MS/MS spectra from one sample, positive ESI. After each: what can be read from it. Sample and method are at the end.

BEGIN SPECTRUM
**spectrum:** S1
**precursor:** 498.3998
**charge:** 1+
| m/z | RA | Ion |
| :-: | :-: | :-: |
| 498.400 | 66 | C25H56NO8+ precursor |
| 482.376 | 27 |  |
| 481.373 | 100 | C25H53O8+ |
| 457.219 | 6 |  |
| 423.319 | 4 |  |
| 421.349 | 7 | C23H49O6+ |
| 415.280 | 4 |  |
| 360.069 | 4 |  |
| 309.222 | 4 |  |
| 291.218 | 6 |  |
| 289.236 | 14 |  |
| 251.188 | 8 |  |
| 249.208 | 6 |  |
| 234.184 | 5 | C15H24NO+ |
| 233.177 | 6 |  |
| 231.195 | 30 | C13H27O3+ |
| 175.153 | 5 |  |
| 175.131 | 12 |  |
| 174.157 | 12 |  |
| 173.182 | 4 |  |
| 173.152 | 68 | C10H21O2+ |
| 147.050 | 5 |  |
| 131.106 | 5 | C7H15O2+ |
| 117.092 | 19 | C6H13O2+ |
| 116.114 | 8 |  |
| 115.113 | 41 | C7H15O+ |
| 115.075 | 7 | C6H11O2+ |
| 101.094 | 4 |  |
END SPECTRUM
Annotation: C25H56NO8+; most likely C25H52O8 as [M+NH4]+. No structure assigned. Class: Organooxygen compounds. RT = 6.1 min.
Possible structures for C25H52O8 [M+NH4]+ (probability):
CCCCOCC(C)OCC(C)OCC(C)OCC(C)OCC(C)OCC(C)OCC(C)O (0.30)
CC(C)COC(C)COC(C)COC(C)COC(C)COC(C)COC(C)COC(C)CO (0.12)
CCCCCC(O)COC(C)COC(C)COC(C)COC(C)COC(C)COC(C)CO (0.10)
CCCCOC(C)COC(C)COC(C)COC(C)COC(C)COC(C)COC(C)CO (0.09)
CCC(C)OCC(C)OCC(C)OCC(C)OCC(C)OCC(C)OCC(C)OCC(C)O (0.06)
none of these (0.33)

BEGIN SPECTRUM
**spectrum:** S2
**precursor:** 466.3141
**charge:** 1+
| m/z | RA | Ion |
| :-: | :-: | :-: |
| 466.314 | 24 | C26H44NO6+ precursor |
| 431.298 | 58 |  |
| 430.295 | 83 | C26H40NO4+ |
| 430.177 | 14 |  |
| 414.276 | 15 |  |
| 413.290 | 52 | C23H41O6+ |
| 412.283 | 100 | C26H38NO3+ |
| 355.245 | 15 | C20H35O5+ |
| 347.143 | 16 |  |
| 338.256 | 30 | C16H36NO6+ |
| 337.250 | 49 | C24H33O+ |
| 320.247 | 15 |  |
| 295.204 | 15 |  |
| 265.013 | 16 |  |
| 263.181 | 14 |  |
| 262.166 | 16 | C12H24NO5+ |
| 253.187 | 18 |  |
| 242.197 | 15 |  |
| 227.184 | 15 |  |
| 223.140 | 18 |  |
| 213.161 | 47 |  |
| 209.129 | 37 |  |
| 199.146 | 15 | C15H19+ |
| 183.113 | 29 |  |
| 173.137 | 17 |  |
| 159.122 | 20 |  |
| 156.905 | 18 |  |
| 107.085 | 15 | C8H11+ |
END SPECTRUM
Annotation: Ion formula C26H44NO6+; adduct and structure open. RT = 4.4 min

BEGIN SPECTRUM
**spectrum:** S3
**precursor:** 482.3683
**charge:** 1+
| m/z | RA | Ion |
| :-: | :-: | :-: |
| 482.371 | 98 |  |
| 466.348 | 26 |  |
| 465.420 | 8 |  |
| 465.343 | 100 | C24H49O8+ |
| 445.282 | 9 |  |
| 421.032 | 9 |  |
| 414.867 | 8 |  |
| 386.066 | 8 |  |
| 367.265 | 12 |  |
| 331.252 | 13 |  |
| 306.026 | 8 |  |
| 297.185 | 8 |  |
| 289.217 | 8 |  |
| 274.210 | 15 |  |
| 273.205 | 14 |  |
| 233.177 | 11 |  |
| 216.166 | 11 |  |
| 215.164 | 16 | C12H23O3+ |
| 176.136 | 13 |  |
| 175.134 | 13 | C9H19O3+ |
| 173.087 | 8 |  |
| 171.066 | 9 | C8H11O4+ |
| 158.126 | 14 |  |
| 157.122 | 98 | C9H17O2+ |
| 120.092 | 9 |  |
| 117.089 | 15 |  |
| 101.096 | 17 | C6H13O+ |
| 99.082 | 20 |  |
END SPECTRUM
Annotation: C24H52NO8+; most likely C24H48O8 as [M+NH4]+. No structure assigned. RT = 5.4 min.
Possible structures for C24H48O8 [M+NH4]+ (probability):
CCC(C)(C)C(=O)OCCCOCCCOCCCOCCCOCCCOCCCO (0.10)
C=CCOCC(C)OCC(C)OCC(C)OCC(C)OCC(C)OCC(C)OCC(C)O (in silico) (0.09)
none of these (0.81)

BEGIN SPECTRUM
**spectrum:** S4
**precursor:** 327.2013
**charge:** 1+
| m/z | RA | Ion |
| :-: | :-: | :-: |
| 327.202 | 100 | C14H31O8+ precursor |
| 324.716 | 2 |  |
| 288.139 | 2 |  |
| 285.273 | 2 |  |
| 284.188 | 2 |  |
| 283.175 | 5 | C12H27O7+ |
| 239.146 | 6 |  |
| 222.148 | 2 |  |
| 221.140 | 8 | C10H21O5+ from *CCOCCOCCOCCOCCO |
| 195.127 | 2 |  |
| 178.116 | 4 |  |
| 177.156 | 3 |  |
| 177.111 | 25 | C8H17O4+ from *CCOCCOCCOCCO |
| 175.135 | 2 |  |
| 175.105 | 2 |  |
| 135.096 | 2 |  |
| 134.121 | 2 |  |
| 134.091 | 5 |  |
| 133.087 | 66 | C6H13O3+ from *CCOCCOCCO |
| 130.043 | 2 |  |
| 124.866 | 2 |  |
| 118.096 | 2 |  |
| 104.108 | 3 |  |
| 101.090 | 2 |  |
| 91.074 | 2 |  |
| 90.061 | 2 |  |
| 89.059 | 28 | C4H9O2+ from *CCOCCO |
| 88.079 | 2 |  |
END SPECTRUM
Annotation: heptaethylene glycol, OCCOCCOCCOCCOCCOCCOCCO; C14H30O8, [M+H]+. No standard was run. RT = 2.4 min.
Possible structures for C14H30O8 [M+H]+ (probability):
heptaethylene glycol, OCCOCCOCCOCCOCCOCCOCCO (0.93)
none of these (0.07)

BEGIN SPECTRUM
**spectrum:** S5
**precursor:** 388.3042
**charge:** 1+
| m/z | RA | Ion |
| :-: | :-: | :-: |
| 388.306 | 100 | C21H42NO5+ precursor |
| 386.679 | 25 |  |
| 386.290 | 28 |  |
| 372.252 | 26 |  |
| 371.242 | 31 |  |
| 355.181 | 31 |  |
| 347.913 | 20 |  |
| 347.157 | 18 |  |
| 332.177 | 17 |  |
| 330.900 | 23 |  |
| 329.228 | 25 |  |
| 297.065 | 26 |  |
| 279.044 | 21 |  |
| 275.199 | 25 | C18H27O2+ |
| 273.056 | 18 |  |
| 250.191 | 18 |  |
| 232.968 | 29 |  |
| 203.005 | 30 |  |
| 167.036 | 22 |  |
| 157.097 | 25 |  |
| 145.054 | 30 |  |
| 144.100 | 29 |  |
| 132.054 | 18 |  |
| 130.054 | 21 |  |
| 121.100 | 20 | C9H13+ |
| 114.099 | 24 |  |
| 111.115 | 32 |  |
| 85.027 | 31 | C4H5O2+ |
END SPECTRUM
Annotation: [M+H]+ of CAR 14:0;O, C21H41NO5 (rule-based lipid annotation). RT = 5.1 min

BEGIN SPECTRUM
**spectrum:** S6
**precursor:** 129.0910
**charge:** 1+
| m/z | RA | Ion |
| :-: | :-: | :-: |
| 129.092 | 100 | C7H13O2+ precursor |
| 111.079 | 88 | C7H11O+ |
| 83.084 | 56 |  |
END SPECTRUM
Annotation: C7H13O2+; most likely C7H12O2 as [M+H]+. No structure assigned. RT = 2.6 min.
Possible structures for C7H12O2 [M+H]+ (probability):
5-propyloxolan-2-one, CCCC1CCC(=O)O1 (0.17)
CC1CCC(=O)OC1C (0.06)
3-Methyl-2-hexenoic acid, CCCC(C)=CC(=O)O (0.03)
none of these (0.74)

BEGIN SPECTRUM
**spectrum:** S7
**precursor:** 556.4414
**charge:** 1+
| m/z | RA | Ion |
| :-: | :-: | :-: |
| 556.443 | 100 | C28H62NO9+ precursor |
| 540.417 | 15 |  |
| 539.483 | 5 |  |
| 539.415 | 68 | C28H59O9+ |
| 483.368 | 4 |  |
| 365.303 | 4 |  |
| 341.804 | 4 |  |
| 323.679 | 4 |  |
| 309.225 | 4 | C15H33O6+ |
| 291.221 | 9 |  |
| 289.237 | 7 | C16H33O4+ |
| 232.201 | 8 |  |
| 231.194 | 21 | C13H27O3+ |
| 191.157 | 4 |  |
| 178.230 | 4 |  |
| 177.162 | 4 | C13H21+ |
| 177.115 | 4 |  |
| 175.132 | 8 | C9H19O3+ |
| 174.158 | 9 |  |
| 173.154 | 51 | C10H21O2+ |
| 117.111 | 5 |  |
| 117.091 | 15 | C6H13O2+ |
| 116.114 | 6 |  |
| 115.112 | 21 | C7H15O+ |
| 101.096 | 5 | C6H13O+ |
| 99.119 | 4 |  |
| 89.061 | 4 |  |
| 84.908 | 5 |  |
END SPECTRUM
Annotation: C28H62NO9+; most likely C28H58O9 as [M+NH4]+. No structure assigned. Class: Organooxygen compounds. RT = 6.4 min.
Possible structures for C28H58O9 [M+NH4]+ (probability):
CCCCOCC(C)OCC(C)OCC(C)OCC(C)OCC(C)OCC(C)OCC(C)OCC(C)O (0.40)
CCCCOC(C)COC(C)COC(C)COC(C)COC(C)COC(C)COC(C)COC(C)CO (0.11)
none of these (0.49)

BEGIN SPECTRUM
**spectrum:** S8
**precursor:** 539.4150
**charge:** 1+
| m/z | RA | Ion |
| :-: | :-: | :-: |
| 539.416 | 16 | C28H59O9+ precursor |
| 537.346 | 4 |  |
| 461.326 | 4 |  |
| 457.344 | 10 |  |
| 310.235 | 4 |  |
| 309.224 | 7 | C15H33O6+ |
| 289.236 | 5 | C16H33O4+ |
| 287.138 | 4 |  |
| 282.184 | 5 |  |
| 251.188 | 8 |  |
| 249.207 | 4 |  |
| 233.171 | 9 |  |
| 232.232 | 4 |  |
| 231.194 | 31 | C13H27O3+ |
| 194.148 | 4 |  |
| 193.148 | 4 |  |
| 177.116 | 4 |  |
| 175.135 | 8 |  |
| 174.157 | 7 |  |
| 173.154 | 100 | C10H21O2+ |
| 159.140 | 4 |  |
| 134.100 | 4 |  |
| 117.091 | 23 | C6H13O2+ |
| 116.116 | 8 |  |
| 115.111 | 73 | C7H15O+ |
| 103.891 | 4 |  |
| 101.096 | 7 | C6H13O+ |
| 86.122 | 4 |  |
END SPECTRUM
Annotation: C28H59O9+; most likely C28H58O9 as [M+H]+. No structure assigned. Class: Organooxygen compounds. RT = 6.4 min.
Possible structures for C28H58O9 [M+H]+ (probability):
CCCCOC(C)COC(C)COC(C)COC(C)COC(C)COC(C)COC(C)COC(C)CO (0.17)
CCCCOCC(C)OCC(C)OCC(C)OCC(C)OCC(C)OCC(C)OCC(C)OCC(C)O (0.15)
none of these (0.68)

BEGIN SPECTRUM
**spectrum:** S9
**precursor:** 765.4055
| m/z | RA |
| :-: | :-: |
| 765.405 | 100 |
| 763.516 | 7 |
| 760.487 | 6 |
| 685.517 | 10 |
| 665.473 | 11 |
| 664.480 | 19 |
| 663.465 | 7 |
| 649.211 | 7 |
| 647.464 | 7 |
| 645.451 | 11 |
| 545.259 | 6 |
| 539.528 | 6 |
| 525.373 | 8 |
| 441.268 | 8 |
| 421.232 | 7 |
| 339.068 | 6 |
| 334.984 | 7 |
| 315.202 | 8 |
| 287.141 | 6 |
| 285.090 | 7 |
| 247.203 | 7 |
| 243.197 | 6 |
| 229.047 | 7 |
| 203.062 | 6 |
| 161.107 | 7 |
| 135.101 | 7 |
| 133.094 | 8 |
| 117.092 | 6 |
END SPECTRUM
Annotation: No confident match or formula. RT = 6.4 min

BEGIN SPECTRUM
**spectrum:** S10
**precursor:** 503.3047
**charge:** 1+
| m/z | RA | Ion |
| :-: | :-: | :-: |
| 503.306 | 98 | C22H47O12+ precursor |
| 459.279 | 14 |  |
| 444.166 | 4 |  |
| 441.259 | 9 |  |
| 415.250 | 7 |  |
| 371.230 | 6 |  |
| 359.672 | 4 |  |
| 355.215 | 4 |  |
| 353.215 | 7 |  |
| 327.204 | 7 |  |
| 312.219 | 5 |  |
| 311.201 | 7 |  |
| 309.188 | 10 |  |
| 283.171 | 7 |  |
| 265.165 | 5 | C12H25O6+ |
| 239.151 | 6 |  |
| 221.138 | 21 | C10H21O5+ |
| 220.069 | 5 |  |
| 219.123 | 6 |  |
| 177.112 | 40 | C8H17O4+ |
| 175.097 | 5 | C8H15O4+ |
| 134.089 | 11 |  |
| 133.085 | 100 | C6H13O3+ |
| 131.073 | 7 |  |
| 117.096 | 4 |  |
| 117.061 | 4 |  |
| 89.059 | 42 | C4H9O2+ |
| 87.044 | 8 | C4H7O2+ |
END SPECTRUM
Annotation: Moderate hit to undecaethylene glycol, O(CCOCCOCCO)CCOCCOCCOCCOCCOCCOCCOCCO; C22H46O12 as [M+H]+. The formula is firmer than the structure. RT = 2.8 min

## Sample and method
Species: Homo sapiens
Instrument: maXis
Sample: clinical group: healthy; time: week 4; material: skin swab, Armpit; treatment: common beauty products applied; method: C18 positive ESI, maXis Q-TOF
Project: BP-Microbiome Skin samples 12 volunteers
